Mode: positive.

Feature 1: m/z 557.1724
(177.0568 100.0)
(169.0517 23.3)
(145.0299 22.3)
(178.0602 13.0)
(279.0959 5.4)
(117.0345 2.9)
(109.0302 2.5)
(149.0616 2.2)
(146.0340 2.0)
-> Composition C28H29O12+; not identified further. Class: Cinnamic acids and derivatives. Observed at 5.2 min.
Assigned peaks: m/z 145.0299 C9H5O2+ | m/z 169.0517 C8H9O4+ | m/z 177.0568 C10H9O3+

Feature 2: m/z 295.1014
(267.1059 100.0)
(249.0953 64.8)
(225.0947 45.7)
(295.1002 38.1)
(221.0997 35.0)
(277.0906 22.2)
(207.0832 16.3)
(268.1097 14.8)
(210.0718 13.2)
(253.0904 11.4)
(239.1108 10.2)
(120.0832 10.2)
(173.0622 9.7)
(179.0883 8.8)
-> Composition C18H15O4+; not identified further. Observed at 3.8 min.
Assigned peaks: m/z 173.0622 C11H9O2+ | m/z 179.0883 C14H11+ | m/z 207.0832 C15H11O+ (loss of C3H4O3) | m/z 221.0997 C16H13O+ (loss of C2H2O3) | m/z 225.0947 C15H13O2+ (loss of C3H2O2) | m/z 239.1108 C16H15O2+ (loss of C2O2) | m/z 249.0953 C17H13O2+ (loss of CH2O2) | m/z 253.0904 C16H13O3+ (loss of C2H2O) | m/z 267.1059 C17H15O3+ (loss of CO) | m/z 277.0906 C18H13O3+ (loss of H2O) | m/z 295.1002 C18H15O4+ (precursor)

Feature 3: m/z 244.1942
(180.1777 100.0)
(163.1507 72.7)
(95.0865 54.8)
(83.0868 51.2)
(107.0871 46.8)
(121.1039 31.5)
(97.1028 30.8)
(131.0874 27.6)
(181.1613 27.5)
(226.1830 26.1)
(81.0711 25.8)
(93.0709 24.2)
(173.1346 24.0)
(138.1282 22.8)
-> C13H26NO3+; most likely C13H25NO3 as [M+H]+. No structure assigned. Class: Fatty Acyls. Observed at 4.8 min.
Ranked candidates for C13H25NO3 [M+H]+: 13-amino-13-oxotridecanoic acid, NC(=O)CCCCCCCCCCCC(=O)O (in silico) (14%) | other (86%)
Assigned peaks: m/z 81.0711 C6H9+ | m/z 83.0868 C6H11+ | m/z 93.0709 C7H9+ | m/z 95.0865 C7H11+ | m/z 97.1028 C7H13+ | m/z 107.0871 C8H11+ | m/z 131.0874 C10H11+ | m/z 138.1282 C9H16N+ | m/z 163.1507 C12H19+ (loss of CH7NO3) | m/z 173.1346 C13H17+ (loss of H9NO3) | m/z 180.1777 C12H22N+ (loss of CH2O2 + H2O) | m/z 181.1613 C12H21O+ (loss of CH5NO2) | m/z 226.1830 C13H24NO2+ (loss of H2O)

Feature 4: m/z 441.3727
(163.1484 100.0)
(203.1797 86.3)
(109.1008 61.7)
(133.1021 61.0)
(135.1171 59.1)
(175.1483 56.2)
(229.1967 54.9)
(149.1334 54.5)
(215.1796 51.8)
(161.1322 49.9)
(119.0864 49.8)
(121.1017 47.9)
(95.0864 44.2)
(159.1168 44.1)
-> Composition C30H49O2+; not identified further. Class: Prenol lipids. Observed at 7.4 min.
Assigned peaks: m/z 95.0864 C7H11+ | m/z 109.1008 C8H13+ | m/z 119.0864 C9H11+ | m/z 121.1017 C9H13+ | m/z 133.1021 C10H13+ | m/z 135.1171 C10H15+ | m/z 149.1334 C11H17+ | m/z 159.1168 C12H15+ | m/z 161.1322 C12H17+ | m/z 163.1484 C12H19+ | m/z 175.1483 C13H19+ | m/z 203.1797 C15H23+ | m/z 215.1796 C16H23+ | m/z 229.1967 C17H25+

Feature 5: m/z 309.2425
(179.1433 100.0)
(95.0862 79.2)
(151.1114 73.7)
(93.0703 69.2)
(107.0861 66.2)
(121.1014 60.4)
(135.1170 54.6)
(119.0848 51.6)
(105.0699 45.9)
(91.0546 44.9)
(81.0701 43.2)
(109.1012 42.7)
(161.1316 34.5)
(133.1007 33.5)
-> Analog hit: FA 18:3;O | [M+H]+ | delta +14.0157 | +CH2. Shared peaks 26, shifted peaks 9. Ion C19H33O3+, neutral C19H32O3. Likely change: one more CH2 (methylated form or homolog). The link is tentative. Observed at 7.7 min.
Assigned peaks: m/z 81.0701 C6H9+ | m/z 91.0546 C7H7+ | m/z 93.0703 C7H9+ | m/z 95.0862 C7H11+ | m/z 105.0699 C8H9+ | m/z 107.0861 C8H11+ | m/z 109.1012 C8H13+ | m/z 119.0848 C9H11+ | m/z 121.1014 C9H13+ | m/z 133.1007 C10H13+ | m/z 135.1170 C10H15+ | m/z 151.1114 C10H15O+ | m/z 161.1316 C12H17+ | m/z 179.1433 C12H19O+

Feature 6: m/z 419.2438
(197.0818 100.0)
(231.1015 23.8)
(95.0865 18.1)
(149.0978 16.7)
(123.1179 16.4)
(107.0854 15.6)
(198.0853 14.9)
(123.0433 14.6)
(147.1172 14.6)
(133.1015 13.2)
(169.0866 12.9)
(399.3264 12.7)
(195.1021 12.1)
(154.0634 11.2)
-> Composition C24H35O6+; not identified further. Class: Prenol lipids. Observed at 6.9 min.
Assigned peaks: m/z 95.0865 C7H11+ | m/z 107.0854 C8H11+ | m/z 123.0433 C7H7O2+ | m/z 123.1179 C9H15+ | m/z 133.1015 C10H13+ | m/z 147.1172 C11H15+ | m/z 149.0978 C10H13O+ | m/z 169.0866 C9H13O3+ | m/z 195.1021 C11H15O3+ | m/z 197.0818 C10H13O4+ | m/z 231.1015 C14H15O3+

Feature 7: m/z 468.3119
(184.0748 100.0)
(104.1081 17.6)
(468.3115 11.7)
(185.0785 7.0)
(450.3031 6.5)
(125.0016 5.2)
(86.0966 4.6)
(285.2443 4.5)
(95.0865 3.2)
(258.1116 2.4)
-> Fragments are those of a lysophosphatidylcholine. Mass fits LPC 14:0, C22H46NO7P, as [M+H]+. Observed at 6.0 min.
Assigned peaks: m/z 86.0966 C5H12N+ | m/z 104.1081 C5H14NO+ | m/z 125.0016 C2H6O4P+ | m/z 285.2443 C17H33O3+ | m/z 450.3031 C22H45NO6P+ (loss of H2O) | m/z 468.3115 C22H47NO7P+ (precursor)

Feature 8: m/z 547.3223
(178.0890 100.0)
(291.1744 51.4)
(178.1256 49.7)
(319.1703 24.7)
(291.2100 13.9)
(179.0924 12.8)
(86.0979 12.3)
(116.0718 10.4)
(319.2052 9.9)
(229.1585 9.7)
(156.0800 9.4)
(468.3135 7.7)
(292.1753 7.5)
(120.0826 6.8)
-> C28H43N4O7+; most likely C28H42N4O7 as [M+H]+. No structure assigned. Observed at 4.1 min.
Assigned peaks: m/z 86.0979 C5H12N+ | m/z 116.0718 C5H10NO2+ | m/z 120.0826 C8H10N+ | m/z 156.0800 C11H10N+ | m/z 178.0890 C10H12NO2+ | m/z 178.1256 C11H16NO+ | m/z 319.1703 C17H23N2O4+

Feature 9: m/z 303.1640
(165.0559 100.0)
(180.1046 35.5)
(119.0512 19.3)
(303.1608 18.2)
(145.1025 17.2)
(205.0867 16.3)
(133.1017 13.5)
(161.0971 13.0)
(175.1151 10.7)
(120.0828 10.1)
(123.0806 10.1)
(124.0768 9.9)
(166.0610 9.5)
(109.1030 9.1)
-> Composition C18H23O4+; not identified further. Observed at 5.4 min.
Assigned peaks: m/z 109.1030 C8H13+ | m/z 119.0512 C8H7O+ | m/z 123.0806 C8H11O+ | m/z 133.1017 C10H13+ | m/z 145.1025 C11H13+ | m/z 161.0971 C11H13O+ | m/z 165.0559 C9H9O3+ | m/z 205.0867 C12H13O3+ (loss of C6H10O) | m/z 303.1608 C18H23O4+ (precursor)

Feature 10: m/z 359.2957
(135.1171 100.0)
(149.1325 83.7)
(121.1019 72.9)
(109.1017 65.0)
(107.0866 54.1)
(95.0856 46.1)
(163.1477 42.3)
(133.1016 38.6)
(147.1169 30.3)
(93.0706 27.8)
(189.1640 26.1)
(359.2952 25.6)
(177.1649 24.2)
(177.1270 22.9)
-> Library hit: Lithocholic acid; C24H40O3; [M+H-H2O]+; C12CCC3C(CCC4(C)C(C(C)CCC(=O)O)CCC34)C1(C)CCC(O)C2. (Steroids and steroid derivatives). Observed at 7.0 min.
Assigned peaks: m/z 93.0706 C7H9+ | m/z 95.0856 C7H11+ | m/z 107.0866 C8H11+ | m/z 109.1017 C8H13+ | m/z 121.1019 C9H13+ | m/z 133.1016 C10H13+ | m/z 135.1171 C10H15+ | m/z 147.1169 C11H15+ | m/z 149.1325 C11H17+ | m/z 163.1477 C12H19+ | m/z 177.1270 C12H17O+ | m/z 177.1649 C13H21+ | m/z 189.1640 C14H21+ | m/z 359.2952 C24H39O2+ (precursor)

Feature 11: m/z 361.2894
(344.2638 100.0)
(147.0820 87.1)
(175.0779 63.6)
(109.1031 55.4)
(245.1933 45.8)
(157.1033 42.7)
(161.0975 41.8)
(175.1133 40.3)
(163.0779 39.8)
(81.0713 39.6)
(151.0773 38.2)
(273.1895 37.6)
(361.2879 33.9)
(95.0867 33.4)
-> Composition C22H37N2O2+; not identified further. Observed at 5.0 min.
Assigned peaks: m/z 81.0713 C6H9+ | m/z 95.0867 C7H11+ | m/z 109.1031 C8H13+ | m/z 147.0820 C10H11O+ | m/z 151.0773 C9H11O2+ | m/z 157.1033 C12H13+ | m/z 161.0975 C11H13O+ | m/z 163.0779 C10H11O2+ | m/z 175.0779 C11H11O2+ | m/z 175.1133 C12H15O+ | m/z 245.1933 C17H25O+ | m/z 273.1895 C18H25O2+ (loss of C4H12N2) | m/z 344.2638 C22H34NO2+ (loss of NH3) | m/z 361.2879 C22H37N2O2+ (precursor)

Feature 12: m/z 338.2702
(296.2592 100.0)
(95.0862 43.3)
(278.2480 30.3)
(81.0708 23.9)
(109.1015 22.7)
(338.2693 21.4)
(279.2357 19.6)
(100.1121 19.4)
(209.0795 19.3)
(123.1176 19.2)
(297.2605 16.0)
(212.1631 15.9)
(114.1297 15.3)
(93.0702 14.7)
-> Composition C20H36NO3+; not identified further. Observed at 7.0 min.
Assigned peaks: m/z 81.0708 C6H9+ | m/z 93.0702 C7H9+ | m/z 95.0862 C7H11+ | m/z 100.1121 C6H14N+ | m/z 109.1015 C8H13+ | m/z 114.1297 C7H16N+ | m/z 123.1176 C9H15+ | m/z 278.2480 C18H32NO+ (loss of C2H4O2) | m/z 279.2357 C18H31O2+ (loss of C2H5NO) | m/z 296.2592 C18H34NO2+ (loss of C2H2O) | m/z 338.2693 C20H36NO3+ (precursor)

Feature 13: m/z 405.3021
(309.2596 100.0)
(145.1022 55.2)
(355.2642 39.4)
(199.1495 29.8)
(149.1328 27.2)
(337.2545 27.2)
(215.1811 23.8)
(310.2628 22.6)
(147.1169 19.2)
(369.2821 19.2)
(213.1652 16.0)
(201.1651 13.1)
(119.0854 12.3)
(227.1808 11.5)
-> C25H40O4, seen as [M+H]+. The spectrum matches methyl (3alpha)-3-hydroxy-12-oxocholan-24-oate, C1CC(C(C)CCC(=O)OC)C2(C)C(=O)CC3C(CCC4CC(O)CCC43C)C12 (MSI level 2). Stereochemistry is not determined. Belongs to Lipids and lipid-like molecules > Steroids and steroid derivatives. Observed at 6.7 min.
Assigned peaks: m/z 119.0854 C9H11+ | m/z 145.1022 C11H13+ | m/z 147.1169 C11H15+ | m/z 149.1328 C11H17+ | m/z 199.1495 C15H19+ | m/z 201.1651 C15H21+ | m/z 213.1652 C16H21+ | m/z 215.1811 C16H23+ | m/z 227.1808 C17H23+ | m/z 309.2596 C23H33+ (loss of C2H8O4) | m/z 337.2545 C24H33O+ (loss of CH8O3) | m/z 355.2642 C24H35O2+ (loss of CH6O2) | m/z 369.2821 C25H37O2+ (loss of 2 H2O)

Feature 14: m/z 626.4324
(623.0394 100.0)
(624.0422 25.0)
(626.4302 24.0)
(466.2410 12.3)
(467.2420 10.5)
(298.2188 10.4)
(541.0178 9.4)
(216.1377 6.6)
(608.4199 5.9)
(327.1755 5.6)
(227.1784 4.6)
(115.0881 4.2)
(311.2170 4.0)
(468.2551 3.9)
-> Not annotated. Observed at 4.4 min.

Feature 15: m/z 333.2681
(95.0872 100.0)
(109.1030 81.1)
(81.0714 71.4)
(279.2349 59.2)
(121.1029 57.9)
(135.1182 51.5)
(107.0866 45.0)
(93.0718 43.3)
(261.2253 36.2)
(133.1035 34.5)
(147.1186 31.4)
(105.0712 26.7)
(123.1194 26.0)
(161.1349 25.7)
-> C18H37O5+; most likely C18H36O5 as [M+H]+. No structure assigned. Class: Fatty Acyls. Observed at 4.8 min.
Assigned peaks: m/z 81.0714 C6H9+ | m/z 93.0718 C7H9+ | m/z 95.0872 C7H11+ | m/z 105.0712 C8H9+ | m/z 107.0866 C8H11+ | m/z 109.1030 C8H13+ | m/z 121.1029 C9H13+ | m/z 123.1194 C9H15+ | m/z 133.1035 C10H13+ | m/z 135.1182 C10H15+ | m/z 147.1186 C11H15+ | m/z 161.1349 C12H17+ | m/z 261.2253 C18H29O+ (loss of H8O4) | m/z 279.2349 C18H31O2+ (loss of 3 H2O)

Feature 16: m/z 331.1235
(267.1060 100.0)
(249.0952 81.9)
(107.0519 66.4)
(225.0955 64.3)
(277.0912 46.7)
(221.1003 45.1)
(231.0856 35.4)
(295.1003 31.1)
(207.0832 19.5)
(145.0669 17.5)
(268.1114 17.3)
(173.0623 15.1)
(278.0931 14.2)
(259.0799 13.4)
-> C18H19O6+; most likely C18H18O6 as [M+H]+. No structure assigned. Observed at 3.9 min.
Assigned peaks: m/z 145.0669 C10H9O+ | m/z 173.0623 C11H9O2+ | m/z 207.0832 C15H11O+ | m/z 231.0856 C10H15O6+ | m/z 249.0952 C17H13O2+ (loss of CH6O4) | m/z 259.0799 C18H11O2+ (loss of H8O4) | m/z 267.1060 C17H15O3+ (loss of CH2O2 + H2O) | m/z 295.1003 C18H15O4+ (loss of 2 H2O)

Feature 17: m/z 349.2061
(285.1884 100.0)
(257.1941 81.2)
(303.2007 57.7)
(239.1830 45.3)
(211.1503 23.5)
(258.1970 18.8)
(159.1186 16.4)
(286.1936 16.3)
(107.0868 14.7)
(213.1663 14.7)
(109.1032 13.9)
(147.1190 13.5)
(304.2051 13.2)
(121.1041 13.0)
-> C20H29O5+; most likely C20H28O5 as [M+H]+. No structure assigned. Observed at 4.3 min.
Ranked candidates for C20H28O5 [M+H]+: Gibberellin A53, C=C1CC23CC1(O)CCC2C1(C)CCCC(C)(C(=O)O)C1C3C(=O)O (15%) | C=C1CC23CC1CCC2C1(CO)CCCC(C)(C(=O)O)C1C3C(=O)O (13%) | Gibberellin A14, C=C1CC23CC1CCC2C1(C)CCC(O)C(C)(C(=O)O)C1C3C(=O)O (8%) | C=C1CC23CC1CCC2C1(C)CCCC(C)(C(=O)O)C1(O)C3C(=O)O (4%) | other (60%)
Assigned peaks: m/z 107.0868 C8H11+ | m/z 109.1032 C8H13+ | m/z 147.1190 C11H15+ | m/z 159.1186 C12H15+ | m/z 211.1503 C16H19+ | m/z 213.1663 C16H21+ | m/z 239.1830 C18H23+ | m/z 257.1941 C18H25O+ (loss of C2H4O4) | m/z 285.1884 C19H25O2+ (loss of CH2O2 + H2O) | m/z 303.2007 C19H27O3+ (loss of CH2O2)

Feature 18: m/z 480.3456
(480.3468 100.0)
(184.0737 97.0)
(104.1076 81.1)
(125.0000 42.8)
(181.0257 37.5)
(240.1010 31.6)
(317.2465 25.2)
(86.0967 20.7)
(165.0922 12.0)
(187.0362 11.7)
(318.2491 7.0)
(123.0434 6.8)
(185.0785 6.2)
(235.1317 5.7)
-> C24H51NO6P+; most likely C24H50NO6P as [M+H]+. No structure assigned. Class: Glycerophospholipids. Observed at 6.8 min.
Assigned peaks: m/z 86.0967 C5H12N+ | m/z 104.1076 C5H14NO+ | m/z 123.0434 C7H7O2+ | m/z 125.0000 C2H6O4P+ | m/z 165.0922 C10H13O2+ | m/z 181.0257 C5H10O5P+ | m/z 184.0737 C5H15NO4P+ | m/z 187.0362 C4H12O6P+ | m/z 235.1317 C14H19O3+ | m/z 317.2465 C21H33O2+ | m/z 480.3468 C24H51NO6P+ (precursor)

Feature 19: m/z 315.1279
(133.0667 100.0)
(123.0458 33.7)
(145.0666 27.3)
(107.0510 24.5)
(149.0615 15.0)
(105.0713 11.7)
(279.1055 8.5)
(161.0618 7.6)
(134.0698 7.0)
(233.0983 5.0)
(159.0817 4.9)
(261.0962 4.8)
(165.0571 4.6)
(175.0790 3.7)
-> C18H19O5+; most likely C18H18O5 as [M+H]+. No structure assigned. Class: Furanoid lignans. Observed at 4.0 min.
Ranked candidates for C18H18O5 [M+H]+: 5-Hydroxyenterolactone, O=C1OCC(Cc2cccc(O)c2)C1Cc1cc(O)cc(O)c1 (21%) | 4'-Hydroxyenterolactone, O=C1OCC(Cc2ccc(O)c(O)c2)C1Cc1cccc(O)c1 (10%) | 4-Hydroxyenterolactone, O=C1OCC(Cc2cccc(O)c2)C1Cc1ccc(O)c(O)c1 (8%) | 2-Hydroxyenterolactone, O=C1OCC(Cc2cccc(O)c2)C1Cc1cccc(O)c1O (4%) | 6-Hydroxyenterolactone, O=C1OCC(Cc2cccc(O)c2)C1Cc1cc(O)ccc1O (4%) | other (53%)
Assigned peaks: m/z 105.0713 C8H9+ | m/z 107.0510 C7H7O+ | m/z 123.0458 C7H7O2+ | m/z 133.0667 C9H9O+ | m/z 145.0666 C10H9O+ | m/z 149.0615 C9H9O2+ | m/z 159.0817 C11H11O+ | m/z 161.0618 C10H9O2+ | m/z 165.0571 C9H9O3+ | m/z 233.0983 C17H13O+ (loss of CH6O4) | m/z 279.1055 C18H15O3+ (loss of 2 H2O)

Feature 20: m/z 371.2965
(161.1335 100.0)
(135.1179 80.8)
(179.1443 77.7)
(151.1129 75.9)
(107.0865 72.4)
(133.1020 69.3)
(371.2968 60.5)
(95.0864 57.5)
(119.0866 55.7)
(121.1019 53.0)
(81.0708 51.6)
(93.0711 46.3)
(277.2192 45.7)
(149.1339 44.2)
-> Composition C25H39O2+; not identified further. Class: Steroids and steroid derivatives. Observed at 6.4 min.
Assigned peaks: m/z 81.0708 C6H9+ | m/z 93.0711 C7H9+ | m/z 95.0864 C7H11+ | m/z 107.0865 C8H11+ | m/z 119.0866 C9H11+ | m/z 121.1019 C9H13+ | m/z 133.1020 C10H13+ | m/z 135.1179 C10H15+ | m/z 149.1339 C11H17+ | m/z 151.1129 C10H15O+ | m/z 161.1335 C12H17+ | m/z 179.1443 C12H19O+ | m/z 277.2192 C18H29O2+ (loss of C7H10) | m/z 371.2968 C25H39O2+ (precursor)

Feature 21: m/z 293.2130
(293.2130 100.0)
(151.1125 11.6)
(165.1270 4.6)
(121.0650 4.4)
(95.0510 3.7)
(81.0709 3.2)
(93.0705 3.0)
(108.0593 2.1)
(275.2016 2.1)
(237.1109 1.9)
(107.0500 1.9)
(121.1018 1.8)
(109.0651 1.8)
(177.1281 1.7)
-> Composition C18H29O3+; not identified further. Observed at 6.3 min.
Assigned peaks: m/z 81.0709 C6H9+ | m/z 93.0705 C7H9+ | m/z 95.0510 C6H7O+ | m/z 107.0500 C7H7O+ | m/z 109.0651 C7H9O+ | m/z 121.0650 C8H9O+ | m/z 121.1018 C9H13+ | m/z 151.1125 C10H15O+ | m/z 165.1270 C11H17O+ | m/z 177.1281 C12H17O+ | m/z 275.2016 C18H27O2+ (loss of H2O) | m/z 293.2130 C18H29O3+ (precursor)

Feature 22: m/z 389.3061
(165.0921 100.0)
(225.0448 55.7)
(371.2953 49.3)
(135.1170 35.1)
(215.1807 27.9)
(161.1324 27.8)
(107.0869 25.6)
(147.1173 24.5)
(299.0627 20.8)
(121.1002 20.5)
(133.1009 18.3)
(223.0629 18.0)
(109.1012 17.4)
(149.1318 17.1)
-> Composition C25H41O3+; not identified further. Class: Steroids and steroid derivatives. Observed at 7.0 min.
Assigned peaks: m/z 107.0869 C8H11+ | m/z 109.1012 C8H13+ | m/z 121.1002 C9H13+ | m/z 133.1009 C10H13+ | m/z 135.1170 C10H15+ | m/z 147.1173 C11H15+ | m/z 149.1318 C11H17+ | m/z 161.1324 C12H17+ | m/z 165.0921 C10H13O2+ | m/z 215.1807 C16H23+ | m/z 371.2953 C25H39O2+ (loss of H2O)

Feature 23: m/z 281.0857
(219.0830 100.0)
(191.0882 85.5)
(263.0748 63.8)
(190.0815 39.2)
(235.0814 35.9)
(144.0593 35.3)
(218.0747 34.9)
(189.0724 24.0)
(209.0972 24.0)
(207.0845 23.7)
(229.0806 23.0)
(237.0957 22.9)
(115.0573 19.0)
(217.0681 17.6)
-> C17H13O4+; most likely C17H12O4 as [M+H]+. No structure assigned. Class: Naphthalenes. Observed at 3.7 min.
Assigned peaks: m/z 189.0724 C15H9+ (loss of C2H4O4) | m/z 191.0882 C15H11+ (loss of C2H2O4) | m/z 209.0972 C15H13O+ (loss of C2O3) | m/z 217.0681 C16H9O+ (loss of CH2O2 + H2O) | m/z 219.0830 C16H11O+ (loss of CH2O3) | m/z 263.0748 C17H11O3+ (loss of H2O)

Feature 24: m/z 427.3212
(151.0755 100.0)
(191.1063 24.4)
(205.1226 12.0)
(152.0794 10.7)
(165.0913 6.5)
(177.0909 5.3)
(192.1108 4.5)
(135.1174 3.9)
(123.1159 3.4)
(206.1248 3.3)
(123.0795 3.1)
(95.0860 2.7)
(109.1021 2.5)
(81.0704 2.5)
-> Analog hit: gamma-Tocotrienol | CC(C)=CCCC(C)=CCCC(C)=CCCC1(C)CCc2cc(O)c(C)c(C)c2O1 | [M+H]+ | delta +15.9949 | +O. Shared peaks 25, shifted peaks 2. Ion C28H43O3+, neutral C28H42O3. The scaffold is a hypothesis. Observed at 7.2 min.
Assigned peaks: m/z 81.0704 C6H9+ | m/z 95.0860 C7H11+ | m/z 109.1021 C8H13+ | m/z 123.0795 C8H11O+ | m/z 123.1159 C9H15+ | m/z 135.1174 C10H15+ | m/z 151.0755 C9H11O2+ | m/z 165.0913 C10H13O2+ | m/z 177.0909 C11H13O2+ | m/z 191.1063 C12H15O2+ | m/z 205.1226 C13H17O2+

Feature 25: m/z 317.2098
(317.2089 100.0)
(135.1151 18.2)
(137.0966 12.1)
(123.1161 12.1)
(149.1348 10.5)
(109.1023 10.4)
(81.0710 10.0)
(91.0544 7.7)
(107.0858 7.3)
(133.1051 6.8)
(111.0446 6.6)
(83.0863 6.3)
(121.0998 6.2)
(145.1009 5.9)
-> Composition C18H30NaO3+; not identified further. This ion alone may not settle the call. Observed at 6.7 min.
Assigned peaks: m/z 81.0710 C6H9+ | m/z 83.0863 C6H11+ | m/z 91.0544 C7H7+ | m/z 107.0858 C8H11+ | m/z 109.1023 C8H13+ | m/z 111.0446 C6H7O2+ | m/z 137.0966 C9H13O+ | m/z 149.1348 C11H17+ | m/z 317.2089 C18H30NaO3+ (precursor)

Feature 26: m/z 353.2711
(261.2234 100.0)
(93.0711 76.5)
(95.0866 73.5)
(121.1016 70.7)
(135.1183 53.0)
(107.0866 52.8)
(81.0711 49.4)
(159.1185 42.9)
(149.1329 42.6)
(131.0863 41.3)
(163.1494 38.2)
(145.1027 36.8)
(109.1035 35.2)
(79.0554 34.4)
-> [M+H]+ of MG 18:3, C21H36O4. Observed at 6.2 min.
Assigned peaks: m/z 79.0554 C6H7+ | m/z 81.0711 C6H9+ | m/z 93.0711 C7H9+ | m/z 95.0866 C7H11+ | m/z 107.0866 C8H11+ | m/z 109.1035 C8H13+ | m/z 121.1016 C9H13+ | m/z 131.0863 C10H11+ | m/z 135.1183 C10H15+ | m/z 145.1027 C11H13+ | m/z 149.1329 C11H17+ | m/z 159.1185 C12H15+ | m/z 163.1494 C12H19+ | m/z 261.2234 C18H29O+ (loss of C3H8O3)

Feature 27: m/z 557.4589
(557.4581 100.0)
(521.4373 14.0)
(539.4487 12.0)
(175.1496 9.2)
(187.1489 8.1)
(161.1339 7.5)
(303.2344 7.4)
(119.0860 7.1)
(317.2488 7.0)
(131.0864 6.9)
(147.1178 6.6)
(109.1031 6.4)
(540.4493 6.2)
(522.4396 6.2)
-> Best ion formula, uncertain: C36H61O4+. Observed at 6.6 min.
Assigned peaks: m/z 109.1031 C8H13+ | m/z 119.0860 C9H11+ | m/z 131.0864 C10H11+ | m/z 147.1178 C11H15+ | m/z 161.1339 C12H17+ | m/z 175.1496 C13H19+ | m/z 187.1489 C14H19+ | m/z 303.2344 C20H31O2+ | m/z 317.2488 C21H33O2+ | m/z 521.4373 C36H57O2+ (loss of 2 H2O) | m/z 539.4487 C36H59O3+ (loss of H2O) | m/z 557.4581 C36H61O4+ (precursor)

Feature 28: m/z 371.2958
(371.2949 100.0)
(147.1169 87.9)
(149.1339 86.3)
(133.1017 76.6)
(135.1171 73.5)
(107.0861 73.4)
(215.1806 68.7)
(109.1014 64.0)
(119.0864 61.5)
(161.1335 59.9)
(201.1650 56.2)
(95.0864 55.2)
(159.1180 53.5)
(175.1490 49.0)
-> Composition C25H39O2+; not identified further. Class: Steroids and steroid derivatives. Observed at 7.0 min.
Assigned peaks: m/z 95.0864 C7H11+ | m/z 107.0861 C8H11+ | m/z 109.1014 C8H13+ | m/z 119.0864 C9H11+ | m/z 133.1017 C10H13+ | m/z 135.1171 C10H15+ | m/z 147.1169 C11H15+ | m/z 149.1339 C11H17+ | m/z 159.1180 C12H15+ | m/z 161.1335 C12H17+ | m/z 175.1490 C13H19+ | m/z 201.1650 C15H21+ | m/z 215.1806 C16H23+ | m/z 371.2949 C25H39O2+ (precursor)

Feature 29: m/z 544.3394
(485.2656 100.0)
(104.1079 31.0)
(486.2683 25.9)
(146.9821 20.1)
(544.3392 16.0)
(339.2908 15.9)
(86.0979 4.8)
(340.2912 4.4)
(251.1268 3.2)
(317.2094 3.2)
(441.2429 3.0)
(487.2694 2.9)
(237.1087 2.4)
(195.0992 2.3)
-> C26H52NNaO7P+; most likely C26H52NO7P as [M+Na]+. No structure assigned. Class: Glycerophospholipids. Observed at 6.8 min.
Assigned peaks: m/z 86.0979 C5H12N+ | m/z 104.1079 C5H14NO+ | m/z 146.9821 C2H5NaO4P+ | m/z 485.2656 C23H43NaO7P+ (loss of C3H9N) | m/z 544.3392 C26H52NNaO7P+ (precursor)

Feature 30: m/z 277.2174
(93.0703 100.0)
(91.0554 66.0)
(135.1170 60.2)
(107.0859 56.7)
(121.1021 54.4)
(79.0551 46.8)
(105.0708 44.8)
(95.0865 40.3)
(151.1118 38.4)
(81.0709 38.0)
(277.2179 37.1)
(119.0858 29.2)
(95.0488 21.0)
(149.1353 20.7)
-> Composition C18H29O2+; not identified further. Class: Fatty Acyls. Observed at 6.8 min.
Assigned peaks: m/z 79.0551 C6H7+ | m/z 81.0709 C6H9+ | m/z 91.0554 C7H7+ | m/z 93.0703 C7H9+ | m/z 95.0488 C6H7O+ | m/z 95.0865 C7H11+ | m/z 105.0708 C8H9+ | m/z 107.0859 C8H11+ | m/z 119.0858 C9H11+ | m/z 121.1021 C9H13+ | m/z 135.1170 C10H15+ | m/z 151.1118 C10H15O+ | m/z 277.2179 C18H29O2+ (precursor)

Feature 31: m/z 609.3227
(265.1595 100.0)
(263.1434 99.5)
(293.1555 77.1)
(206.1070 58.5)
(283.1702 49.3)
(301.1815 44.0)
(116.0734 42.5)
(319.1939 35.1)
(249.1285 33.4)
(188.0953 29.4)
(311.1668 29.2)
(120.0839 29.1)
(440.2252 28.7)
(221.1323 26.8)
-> C29H45N4O10+; most likely C29H44N4O10 as [M+H]+. No structure assigned. Class: Carboxylic acids and derivatives. Observed at 3.6 min.
Assigned peaks: m/z 249.1285 C18H17O+ | m/z 293.1555 C20H21O2+ | m/z 301.1815 C19H25O3+ | m/z 311.1668 C20H23O3+ | m/z 440.2252 C17H34N3O10+

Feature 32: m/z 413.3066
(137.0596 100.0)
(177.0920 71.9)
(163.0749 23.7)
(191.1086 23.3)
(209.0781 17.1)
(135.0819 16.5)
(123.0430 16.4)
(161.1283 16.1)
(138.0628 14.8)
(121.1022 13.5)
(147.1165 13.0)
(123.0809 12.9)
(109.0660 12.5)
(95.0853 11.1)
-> Composition C27H41O3+; not identified further. Class: Prenol lipids. Observed at 6.9 min.
Ranked candidates for C27H40O3 [M+H]+: CC(=CCCC1(C)CCc2cc(O)cc(C)c2O1)CCC=C(C)CCC(=O)C(C)C (18%) | CC(=CCCC1(C)CCc2cc(O)cc(C)c2O1)CCCC(C)C(=O)C=CC(C)C (9%) | CC(C)=CC(O)CC(C)=CCCC(C)=CCCC1(C)CCc2cc(O)cc(C)c2O1 (6%) | CC(=CCCC1(C)CCc2cc(O)cc(C)c2O1)CCC=C(C)CCC1OC1(C)C (5%) | CC(=CCCC(C)=CCCC(C)=CCCC1(C)CCc2cc(O)cc(C)c2O1)CO (3%) | other (59%)
Assigned peaks: m/z 95.0853 C7H11+ | m/z 109.0660 C7H9O+ | m/z 121.1022 C9H13+ | m/z 123.0430 C7H7O2+ | m/z 123.0809 C8H11O+ | m/z 135.0819 C9H11O+ | m/z 137.0596 C8H9O2+ | m/z 147.1165 C11H15+ | m/z 163.0749 C10H11O2+ | m/z 177.0920 C11H13O2+ | m/z 191.1086 C12H15O2+

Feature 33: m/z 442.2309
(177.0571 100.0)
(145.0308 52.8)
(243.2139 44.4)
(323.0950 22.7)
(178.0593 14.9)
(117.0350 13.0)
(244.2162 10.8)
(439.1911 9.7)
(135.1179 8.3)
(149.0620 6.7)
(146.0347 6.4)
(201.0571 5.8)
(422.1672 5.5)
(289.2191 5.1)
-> No annotation. Observed at 4.6 min.

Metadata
Organism or sample type: Mus musculus
Mass spectrometer: maXis
Preparation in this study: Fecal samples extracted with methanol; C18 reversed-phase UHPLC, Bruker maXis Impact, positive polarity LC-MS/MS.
This injection: extract: methanol; material: feces; method: C18 RP-UHPLC, positive mode, maXis Impact
Dataset: SEED Mouse Fecal
